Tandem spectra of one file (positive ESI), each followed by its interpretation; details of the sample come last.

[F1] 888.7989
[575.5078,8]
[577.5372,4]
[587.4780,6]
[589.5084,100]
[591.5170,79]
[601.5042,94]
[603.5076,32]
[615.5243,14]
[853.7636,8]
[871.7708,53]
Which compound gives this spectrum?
Ion formula C56H106NO6+; adduct and structure open. Class: Glycerolipids. Estimated probability 0.97. RT = 27.9 min.
Peak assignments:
m/z 589.5084 C37H67NO4+•
m/z 601.5042 C38H67NO4+•
m/z 615.5243 C39H69NO4+•
m/z 853.7636 C56H101O5+ (loss of H2O + NH3)
m/z 871.7708 C56H103O6+ (loss of NH3)

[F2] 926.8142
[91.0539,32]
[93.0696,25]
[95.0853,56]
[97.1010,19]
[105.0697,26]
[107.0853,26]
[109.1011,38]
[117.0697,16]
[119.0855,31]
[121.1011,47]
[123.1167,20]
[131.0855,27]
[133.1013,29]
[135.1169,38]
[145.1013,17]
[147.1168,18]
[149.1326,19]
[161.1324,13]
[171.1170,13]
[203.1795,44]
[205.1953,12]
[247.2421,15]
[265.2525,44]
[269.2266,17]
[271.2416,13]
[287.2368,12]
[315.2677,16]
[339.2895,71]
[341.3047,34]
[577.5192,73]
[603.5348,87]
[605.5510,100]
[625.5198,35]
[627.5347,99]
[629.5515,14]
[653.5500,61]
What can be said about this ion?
Lipid: TG 56:5 (C59H104O6, [M+NH4]+). RT = 27.9 min.
Peak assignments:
m/z 91.0539 C7H7+
m/z 93.0696 C7H9+
m/z 95.0853 C7H11+
m/z 97.1010 C7H13+
m/z 105.0697 C8H9+
m/z 107.0853 C8H11+
m/z 109.1011 C8H13+
m/z 117.0697 C9H9+
m/z 119.0855 C9H11+
m/z 121.1011 C9H13+
m/z 123.1167 C9H15+
m/z 131.0855 C10H11+
m/z 133.1013 C10H13+
m/z 135.1169 C10H15+
m/z 145.1013 C11H13+
m/z 147.1168 C11H15+
m/z 149.1326 C11H17+
m/z 161.1324 C12H17+
m/z 171.1170 C13H15+
m/z 203.1795 C15H23+
m/z 205.1953 C15H25+
m/z 247.2421 C18H31+
m/z 265.2525 C18H33O+
m/z 269.2266 C20H29+
m/z 271.2416 C20H31+
m/z 287.2368 C20H31O+
m/z 315.2677 C22H35O+
m/z 339.2895 C21H39O3+
m/z 341.3047 C21H41O3+
m/z 577.5192 C37H69O4+
m/z 603.5348 C39H71O4+
m/z 605.5510 C39H73O4+
m/z 625.5198 C41H69O4+
m/z 627.5347 C41H71O4+
m/z 629.5515 C41H73O4+
m/z 653.5500 C43H73O4+

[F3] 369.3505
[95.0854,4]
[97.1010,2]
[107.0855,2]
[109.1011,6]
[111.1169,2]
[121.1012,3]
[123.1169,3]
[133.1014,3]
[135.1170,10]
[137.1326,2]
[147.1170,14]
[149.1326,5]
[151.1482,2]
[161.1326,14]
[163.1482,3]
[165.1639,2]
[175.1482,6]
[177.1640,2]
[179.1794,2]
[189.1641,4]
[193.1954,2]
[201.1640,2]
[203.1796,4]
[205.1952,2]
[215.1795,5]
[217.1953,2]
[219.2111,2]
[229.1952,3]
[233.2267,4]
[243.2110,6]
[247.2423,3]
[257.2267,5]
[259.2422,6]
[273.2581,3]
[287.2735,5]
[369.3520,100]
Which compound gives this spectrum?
Ion formula C27H45+; adduct and structure open. Class: Steroids and steroid derivatives. Estimated probability 1.00. RT = 27.9 min.
Peak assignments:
m/z 95.0854 C7H11+
m/z 97.1010 C7H13+
m/z 107.0855 C8H11+
m/z 109.1011 C8H13+
m/z 111.1169 C8H15+
m/z 121.1012 C9H13+
m/z 123.1169 C9H15+
m/z 133.1014 C10H13+
m/z 135.1170 C10H15+
m/z 137.1326 C10H17+
m/z 147.1170 C11H15+
m/z 149.1326 C11H17+
m/z 151.1482 C11H19+
m/z 161.1326 C12H17+
m/z 163.1482 C12H19+
m/z 165.1639 C12H21+
m/z 175.1482 C13H19+ (loss of C14H26)
m/z 177.1640 C13H21+ (loss of C14H24)
m/z 179.1794 C13H23+ (loss of C14H22)
m/z 189.1641 C14H21+ (loss of C13H24)
m/z 193.1954 C14H25+ (loss of C13H20)
m/z 201.1640 C15H21+ (loss of C12H24)
m/z 203.1796 C15H23+ (loss of C12H22)
m/z 205.1952 C15H25+ (loss of C12H20)
m/z 215.1795 C16H23+ (loss of C11H22)
m/z 217.1953 C16H25+ (loss of C11H20)
m/z 219.2111 C16H27+ (loss of C11H18)
m/z 229.1952 C17H25+ (loss of C10H20)
m/z 233.2267 C17H29+ (loss of C10H16)
m/z 243.2110 C18H27+ (loss of C9H18)
m/z 247.2423 C18H31+ (loss of C9H14)
m/z 257.2267 C19H29+ (loss of C8H16)
m/z 259.2422 C19H31+ (loss of C8H14)
m/z 273.2581 C20H33+ (loss of C7H12)
m/z 287.2735 C21H35+ (loss of C6H10)
m/z 369.3520 precursor

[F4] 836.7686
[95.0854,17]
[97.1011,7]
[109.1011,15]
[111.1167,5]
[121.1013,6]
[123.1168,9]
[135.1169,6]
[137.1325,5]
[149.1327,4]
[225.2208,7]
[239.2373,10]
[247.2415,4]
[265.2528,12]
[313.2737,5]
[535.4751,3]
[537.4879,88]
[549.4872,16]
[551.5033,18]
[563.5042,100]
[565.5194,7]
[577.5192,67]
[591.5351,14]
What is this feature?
Lipid: TG 49:1 (C52H98O6, [M+NH4]+). RT = 27.9 min.
Peak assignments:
m/z 95.0854 C7H11+
m/z 97.1011 C7H13+
m/z 109.1011 C8H13+
m/z 111.1167 C8H15+
m/z 121.1013 C9H13+
m/z 123.1168 C9H15+
m/z 135.1169 C10H15+
m/z 137.1325 C10H17+
m/z 225.2208 C15H29O+
m/z 239.2373 C16H31O+
m/z 247.2415 C18H31+
m/z 265.2528 C18H33O+
m/z 313.2737 C19H37O3+
m/z 537.4879 C34H65O4+
m/z 549.4872 C35H65O4+
m/z 551.5033 C35H67O4+
m/z 563.5042 C36H67O4+
m/z 565.5194 C36H69O4+
m/z 577.5192 C37H69O4+
m/z 591.5351 C38H71O4+

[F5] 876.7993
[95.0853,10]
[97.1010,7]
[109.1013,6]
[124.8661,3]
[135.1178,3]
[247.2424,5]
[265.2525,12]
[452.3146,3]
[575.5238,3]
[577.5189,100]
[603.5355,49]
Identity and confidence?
[M+NH4]+ of TG 52:2, C55H102O6 (rule-based lipid annotation). RT = 28.0 min.
Peak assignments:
m/z 95.0853 C7H11+
m/z 97.1010 C7H13+
m/z 109.1013 C8H13+
m/z 247.2424 C18H31+
m/z 265.2525 C18H33O+
m/z 577.5189 C37H69O4+
m/z 603.5355 C39H71O4+

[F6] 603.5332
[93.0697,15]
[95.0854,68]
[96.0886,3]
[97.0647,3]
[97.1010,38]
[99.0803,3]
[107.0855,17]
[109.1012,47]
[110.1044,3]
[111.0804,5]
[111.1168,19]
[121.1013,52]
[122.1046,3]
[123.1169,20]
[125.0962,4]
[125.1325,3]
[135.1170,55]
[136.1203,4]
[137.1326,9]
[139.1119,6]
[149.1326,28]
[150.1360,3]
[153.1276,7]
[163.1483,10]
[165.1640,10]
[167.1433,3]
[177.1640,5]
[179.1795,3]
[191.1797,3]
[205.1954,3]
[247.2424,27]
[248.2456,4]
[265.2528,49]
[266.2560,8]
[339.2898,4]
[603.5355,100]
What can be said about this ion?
Ion formula C39H71O4+; adduct and structure open. Class: Glycerolipids. Estimated probability 1.00. RT = 28.0 min.
Peak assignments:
m/z 93.0697 C7H9+
m/z 95.0854 C7H11+
m/z 97.0647 C6H9O+
m/z 97.1010 C7H13+
m/z 99.0803 C6H11O+
m/z 107.0855 C8H11+
m/z 109.1012 C8H13+
m/z 111.0804 C7H11O+
m/z 111.1168 C8H15+
m/z 121.1013 C9H13+
m/z 123.1169 C9H15+
m/z 125.0962 C8H13O+
m/z 125.1325 C9H17+
m/z 135.1170 C10H15+
m/z 137.1326 C10H17+
m/z 139.1119 C9H15O+
m/z 149.1326 C11H17+
m/z 153.1276 C10H17O+
m/z 163.1483 C12H19+
m/z 165.1640 C12H21+
m/z 167.1433 C11H19O+
m/z 177.1640 C13H21+
m/z 191.1797 C14H23+
m/z 205.1954 C15H25+
m/z 247.2424 C18H31+
m/z 265.2528 C18H33O+
m/z 339.2898 C21H39O3+
m/z 603.5355 precursor

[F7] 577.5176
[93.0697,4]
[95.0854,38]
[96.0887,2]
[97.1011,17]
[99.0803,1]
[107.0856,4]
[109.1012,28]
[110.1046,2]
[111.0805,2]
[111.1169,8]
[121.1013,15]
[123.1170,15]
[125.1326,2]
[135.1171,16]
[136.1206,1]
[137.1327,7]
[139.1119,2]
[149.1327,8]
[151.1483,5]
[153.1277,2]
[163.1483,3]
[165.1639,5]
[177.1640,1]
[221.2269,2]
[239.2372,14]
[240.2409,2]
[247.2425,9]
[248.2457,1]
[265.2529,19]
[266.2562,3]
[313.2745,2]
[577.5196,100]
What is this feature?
Ion formula C37H69O4+; adduct and structure open. Class: Glycerolipids. Estimated probability 1.00. RT = 28.0 min.
Peak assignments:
m/z 93.0697 C7H9+
m/z 95.0854 C7H11+
m/z 97.1011 C7H13+
m/z 107.0856 C8H11+
m/z 109.1012 C8H13+
m/z 111.0805 C7H11O+
m/z 111.1169 C8H15+
m/z 121.1013 C9H13+
m/z 123.1170 C9H15+
m/z 125.1326 C9H17+
m/z 135.1171 C10H15+
m/z 137.1327 C10H17+
m/z 139.1119 C9H15O+
m/z 149.1327 C11H17+
m/z 151.1483 C11H19+
m/z 153.1277 C10H17O+
m/z 163.1483 C12H19+
m/z 165.1639 C12H21+
m/z 221.2269 C16H29+
m/z 239.2372 C16H31O+
m/z 247.2425 C18H31+
m/z 265.2529 C18H33O+
m/z 313.2745 C19H37O3+
m/z 577.5196 precursor

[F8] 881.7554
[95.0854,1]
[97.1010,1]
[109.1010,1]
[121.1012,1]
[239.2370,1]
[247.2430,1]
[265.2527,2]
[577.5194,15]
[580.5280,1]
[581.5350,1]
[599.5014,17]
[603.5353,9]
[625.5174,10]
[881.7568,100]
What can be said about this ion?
Ion C55H102NaO6+, likely [M+Na]+ of C55H102O6; structure open. Class: Glycerolipids. Estimated probability 0.98. RT = 28.0 min.
Peak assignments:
m/z 95.0854 C7H11+
m/z 109.1010 C8H13+
m/z 239.2370 C16H31O+
m/z 265.2527 C18H33O+
m/z 577.5194 C37H69O4+
m/z 603.5353 C39H71O4+
m/z 625.5174 C39H70NaO4+
m/z 881.7568 precursor

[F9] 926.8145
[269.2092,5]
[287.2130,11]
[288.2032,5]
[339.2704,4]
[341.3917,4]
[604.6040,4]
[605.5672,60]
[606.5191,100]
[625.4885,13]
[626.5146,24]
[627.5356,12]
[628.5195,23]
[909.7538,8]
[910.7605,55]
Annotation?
Ion formula C59H108NO6+; adduct and structure open. Class: Glycerolipids. Estimated probability 0.97. RT = 28.1 min.
Peak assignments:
m/z 604.6040 C40H78NO2+
m/z 605.5672 C43H73O+
m/z 606.5191 C38H70O5+•
m/z 626.5146 C40H68NO4+
m/z 627.5356 C41H71O4+

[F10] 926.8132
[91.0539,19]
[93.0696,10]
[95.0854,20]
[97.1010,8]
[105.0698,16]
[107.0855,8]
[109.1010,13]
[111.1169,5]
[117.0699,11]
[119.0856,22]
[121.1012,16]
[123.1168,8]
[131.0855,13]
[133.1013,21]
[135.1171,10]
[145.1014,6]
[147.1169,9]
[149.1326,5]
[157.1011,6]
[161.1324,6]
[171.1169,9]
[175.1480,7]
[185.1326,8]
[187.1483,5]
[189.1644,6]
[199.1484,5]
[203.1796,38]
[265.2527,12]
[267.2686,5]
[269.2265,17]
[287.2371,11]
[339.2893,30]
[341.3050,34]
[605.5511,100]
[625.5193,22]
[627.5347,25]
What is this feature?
Lipid: TG 56:5 (C59H104O6, [M+NH4]+). RT = 28.1 min.
Peak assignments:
m/z 91.0539 C7H7+
m/z 93.0696 C7H9+
m/z 95.0854 C7H11+
m/z 97.1010 C7H13+
m/z 105.0698 C8H9+
m/z 107.0855 C8H11+
m/z 109.1010 C8H13+
m/z 111.1169 C8H15+
m/z 117.0699 C9H9+
m/z 119.0856 C9H11+
m/z 121.1012 C9H13+
m/z 123.1168 C9H15+
m/z 131.0855 C10H11+
m/z 133.1013 C10H13+
m/z 135.1171 C10H15+
m/z 145.1014 C11H13+
m/z 147.1169 C11H15+
m/z 149.1326 C11H17+
m/z 157.1011 C12H13+
m/z 161.1324 C12H17+
m/z 171.1169 C13H15+
m/z 175.1480 C13H19+
m/z 185.1326 C14H17+
m/z 187.1483 C14H19+
m/z 189.1644 C14H21+
m/z 199.1484 C15H19+
m/z 203.1796 C15H23+
m/z 265.2527 C18H33O+
m/z 267.2686 C18H35O+
m/z 269.2265 C20H29+
m/z 287.2371 C20H31O+
m/z 339.2893 C21H39O3+
m/z 341.3050 C21H41O3+
m/z 605.5511 C39H73O4+
m/z 625.5193 C41H69O4+
m/z 627.5347 C41H71O4+

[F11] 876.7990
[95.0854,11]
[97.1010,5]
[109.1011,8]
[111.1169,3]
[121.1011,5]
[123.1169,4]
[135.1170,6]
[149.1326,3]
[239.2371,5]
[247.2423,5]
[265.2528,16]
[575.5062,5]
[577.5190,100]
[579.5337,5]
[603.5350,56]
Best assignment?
triacylglycerol; TG 52:2; C55H102O6; [M+NH4]+. RT = 28.1 min.
Peak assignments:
m/z 95.0854 C7H11+
m/z 97.1010 C7H13+
m/z 109.1011 C8H13+
m/z 121.1011 C9H13+
m/z 123.1169 C9H15+
m/z 135.1170 C10H15+
m/z 239.2371 C16H31O+
m/z 247.2423 C18H31+
m/z 265.2528 C18H33O+
m/z 577.5190 C37H69O4+
m/z 579.5337 C37H71O4+
m/z 603.5350 C39H71O4+

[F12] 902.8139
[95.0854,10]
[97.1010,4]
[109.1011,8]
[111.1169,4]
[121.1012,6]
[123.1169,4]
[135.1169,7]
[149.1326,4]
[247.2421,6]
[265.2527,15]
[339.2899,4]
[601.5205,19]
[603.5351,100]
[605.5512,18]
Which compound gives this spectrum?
[M+NH4]+ of TG 54:3, C57H104O6 (rule-based lipid annotation). RT = 28.1 min.
Peak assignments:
m/z 95.0854 C7H11+
m/z 97.1010 C7H13+
m/z 109.1011 C8H13+
m/z 121.1012 C9H13+
m/z 135.1169 C10H15+
m/z 247.2421 C18H31+
m/z 265.2527 C18H33O+
m/z 601.5205 C39H69O4+
m/z 603.5351 C39H71O4+
m/z 605.5512 C39H73O4+

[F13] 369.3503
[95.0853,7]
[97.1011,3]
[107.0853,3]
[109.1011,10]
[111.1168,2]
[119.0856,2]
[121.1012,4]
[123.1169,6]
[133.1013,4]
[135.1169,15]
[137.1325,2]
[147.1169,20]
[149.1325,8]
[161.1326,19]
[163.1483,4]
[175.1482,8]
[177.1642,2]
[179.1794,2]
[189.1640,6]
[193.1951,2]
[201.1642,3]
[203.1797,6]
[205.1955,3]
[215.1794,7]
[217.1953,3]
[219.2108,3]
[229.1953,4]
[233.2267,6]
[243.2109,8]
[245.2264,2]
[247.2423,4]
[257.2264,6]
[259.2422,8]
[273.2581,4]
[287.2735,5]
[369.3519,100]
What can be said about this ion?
Ion formula C27H45+; adduct and structure open. Class: Steroids and steroid derivatives. Estimated probability 1.00. RT = 28.1 min.
Peak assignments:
m/z 95.0853 C7H11+
m/z 97.1011 C7H13+
m/z 107.0853 C8H11+
m/z 109.1011 C8H13+
m/z 111.1168 C8H15+
m/z 119.0856 C9H11+
m/z 121.1012 C9H13+
m/z 123.1169 C9H15+
m/z 133.1013 C10H13+
m/z 135.1169 C10H15+
m/z 137.1325 C10H17+
m/z 147.1169 C11H15+
m/z 149.1325 C11H17+
m/z 161.1326 C12H17+
m/z 163.1483 C12H19+
m/z 175.1482 C13H19+ (loss of C14H26)
m/z 177.1642 C13H21+ (loss of C14H24)
m/z 179.1794 C13H23+ (loss of C14H22)
m/z 189.1640 C14H21+ (loss of C13H24)
m/z 193.1951 C14H25+ (loss of C13H20)
m/z 201.1642 C15H21+ (loss of C12H24)
m/z 203.1797 C15H23+ (loss of C12H22)
m/z 205.1955 C15H25+ (loss of C12H20)
m/z 215.1794 C16H23+ (loss of C11H22)
m/z 217.1953 C16H25+ (loss of C11H20)
m/z 219.2108 C16H27+ (loss of C11H18)
m/z 229.1953 C17H25+ (loss of C10H20)
m/z 233.2267 C17H29+ (loss of C10H16)
m/z 243.2109 C18H27+ (loss of C9H18)
m/z 245.2264 C18H29+ (loss of C9H16)
m/z 247.2423 C18H31+ (loss of C9H14)
m/z 257.2264 C19H29+ (loss of C8H16)
m/z 259.2422 C19H31+ (loss of C8H14)
m/z 273.2581 C20H33+ (loss of C7H12)
m/z 287.2735 C21H35+ (loss of C6H10)
m/z 369.3519 precursor

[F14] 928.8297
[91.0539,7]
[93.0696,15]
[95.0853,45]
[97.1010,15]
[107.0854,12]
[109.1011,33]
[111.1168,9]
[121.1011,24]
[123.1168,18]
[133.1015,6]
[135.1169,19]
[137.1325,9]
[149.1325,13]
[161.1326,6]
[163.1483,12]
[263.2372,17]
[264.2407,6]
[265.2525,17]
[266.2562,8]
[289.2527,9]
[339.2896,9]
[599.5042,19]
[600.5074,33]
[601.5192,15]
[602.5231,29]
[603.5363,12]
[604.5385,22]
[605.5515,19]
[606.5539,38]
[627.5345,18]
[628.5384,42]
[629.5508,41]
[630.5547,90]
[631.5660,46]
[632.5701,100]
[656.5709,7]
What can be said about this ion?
[M+NH4]+ of TG 56:4, C59H106O6 (rule-based lipid annotation). RT = 28.2 min.
Peak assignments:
m/z 91.0539 C7H7+
m/z 93.0696 C7H9+
m/z 95.0853 C7H11+
m/z 97.1010 C7H13+
m/z 107.0854 C8H11+
m/z 109.1011 C8H13+
m/z 111.1168 C8H15+
m/z 121.1011 C9H13+
m/z 123.1168 C9H15+
m/z 133.1015 C10H13+
m/z 135.1169 C10H15+
m/z 137.1325 C10H17+
m/z 149.1325 C11H17+
m/z 161.1326 C12H17+
m/z 163.1483 C12H19+
m/z 263.2372 C18H31O+
m/z 265.2525 C18H33O+
m/z 289.2527 C20H33O+
m/z 339.2896 C21H39O3+
m/z 599.5042 C39H67O4+
m/z 601.5192 C39H69O4+
m/z 603.5363 C39H71O4+
m/z 605.5515 C39H73O4+
m/z 627.5345 C41H71O4+
m/z 629.5508 C41H73O4+
m/z 631.5660 C41H75O4+

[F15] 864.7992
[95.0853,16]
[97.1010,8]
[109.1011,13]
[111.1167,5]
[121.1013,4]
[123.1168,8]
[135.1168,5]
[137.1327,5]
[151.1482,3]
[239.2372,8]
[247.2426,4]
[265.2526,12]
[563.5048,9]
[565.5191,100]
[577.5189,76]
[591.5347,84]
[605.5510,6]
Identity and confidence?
triacylglycerol; TG 51:1; C54H102O6; [M+NH4]+. Sum composition; the individual chains are not resolved. RT = 28.2 min.
Peak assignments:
m/z 95.0853 C7H11+
m/z 97.1010 C7H13+
m/z 109.1011 C8H13+
m/z 111.1167 C8H15+
m/z 121.1013 C9H13+
m/z 123.1168 C9H15+
m/z 135.1168 C10H15+
m/z 137.1327 C10H17+
m/z 239.2372 C16H31O+
m/z 247.2426 C18H31+
m/z 265.2526 C18H33O+
m/z 563.5048 C36H67O4+
m/z 565.5191 C36H69O4+
m/z 577.5189 C37H69O4+
m/z 591.5347 C38H71O4+
m/z 605.5510 C39H73O4+

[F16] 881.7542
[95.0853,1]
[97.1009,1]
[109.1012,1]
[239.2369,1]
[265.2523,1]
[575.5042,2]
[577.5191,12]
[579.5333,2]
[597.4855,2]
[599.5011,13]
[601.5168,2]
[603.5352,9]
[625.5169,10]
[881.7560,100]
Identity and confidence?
Ion C55H102NaO6+, likely [M+Na]+ of C55H102O6; structure open. Class: Glycerolipids. Estimated probability 0.94. RT = 28.2 min.
Peak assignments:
m/z 95.0853 C7H11+
m/z 97.1009 C7H13+
m/z 109.1012 C8H13+
m/z 239.2369 C16H31O+
m/z 265.2523 C18H33O+
m/z 575.5042 C37H67O4+
m/z 597.4855 C37H66NaO4+
m/z 603.5352 C39H71O4+
m/z 625.5169 C39H70NaO4+
m/z 881.7560 precursor

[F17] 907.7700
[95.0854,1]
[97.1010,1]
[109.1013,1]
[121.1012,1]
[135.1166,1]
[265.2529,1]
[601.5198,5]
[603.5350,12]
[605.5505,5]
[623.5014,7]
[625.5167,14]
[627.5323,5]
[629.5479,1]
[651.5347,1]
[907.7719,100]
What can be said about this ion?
Ion C57H104NaO6+, likely [M+Na]+ of C57H104O6; structure open. Class: Glycerolipids. Estimated probability 0.97. RT = 28.2 min.
Peak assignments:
m/z 95.0854 C7H11+
m/z 109.1013 C8H13+
m/z 121.1012 C9H13+
m/z 265.2529 C18H33O+
m/z 601.5198 C39H69O4+
m/z 623.5014 C39H68NaO4+
m/z 651.5347 C41H72NaO4+
m/z 907.7719 precursor

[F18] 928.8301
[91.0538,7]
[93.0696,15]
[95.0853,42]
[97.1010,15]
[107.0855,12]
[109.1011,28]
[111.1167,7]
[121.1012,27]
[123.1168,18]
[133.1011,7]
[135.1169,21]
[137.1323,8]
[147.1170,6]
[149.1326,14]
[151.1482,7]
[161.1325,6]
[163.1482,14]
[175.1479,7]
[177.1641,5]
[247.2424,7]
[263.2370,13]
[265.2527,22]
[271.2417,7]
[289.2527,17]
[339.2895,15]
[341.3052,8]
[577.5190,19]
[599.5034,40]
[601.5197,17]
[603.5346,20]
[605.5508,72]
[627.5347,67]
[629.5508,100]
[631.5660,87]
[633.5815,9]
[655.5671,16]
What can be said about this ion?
[M+NH4]+ of TG 56:4, C59H106O6 (rule-based lipid annotation). Only the total of carbons and double bonds is known. RT = 28.2 min.
Peak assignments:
m/z 91.0538 C7H7+
m/z 93.0696 C7H9+
m/z 95.0853 C7H11+
m/z 97.1010 C7H13+
m/z 107.0855 C8H11+
m/z 109.1011 C8H13+
m/z 111.1167 C8H15+
m/z 121.1012 C9H13+
m/z 123.1168 C9H15+
m/z 133.1011 C10H13+
m/z 135.1169 C10H15+
m/z 137.1323 C10H17+
m/z 147.1170 C11H15+
m/z 149.1326 C11H17+
m/z 151.1482 C11H19+
m/z 161.1325 C12H17+
m/z 163.1482 C12H19+
m/z 175.1479 C13H19+
m/z 177.1641 C13H21+
m/z 247.2424 C18H31+
m/z 263.2370 C18H31O+
m/z 265.2527 C18H33O+
m/z 271.2417 C20H31+
m/z 289.2527 C20H33O+
m/z 339.2895 C21H39O3+
m/z 341.3052 C21H41O3+
m/z 577.5190 C37H69O4+
m/z 599.5034 C39H67O4+
m/z 601.5197 C39H69O4+
m/z 603.5346 C39H71O4+
m/z 605.5508 C39H73O4+
m/z 627.5347 C41H71O4+
m/z 629.5508 C41H73O4+
m/z 631.5660 C41H75O4+
m/z 633.5815 C41H77O4+
m/z 655.5671 C43H75O4+

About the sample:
Species: Homo sapiens
MS platform: LTQ Velos ETD
Material: blood plasma
Method: LC-MS/MS lipidomics, positive mode
Clinical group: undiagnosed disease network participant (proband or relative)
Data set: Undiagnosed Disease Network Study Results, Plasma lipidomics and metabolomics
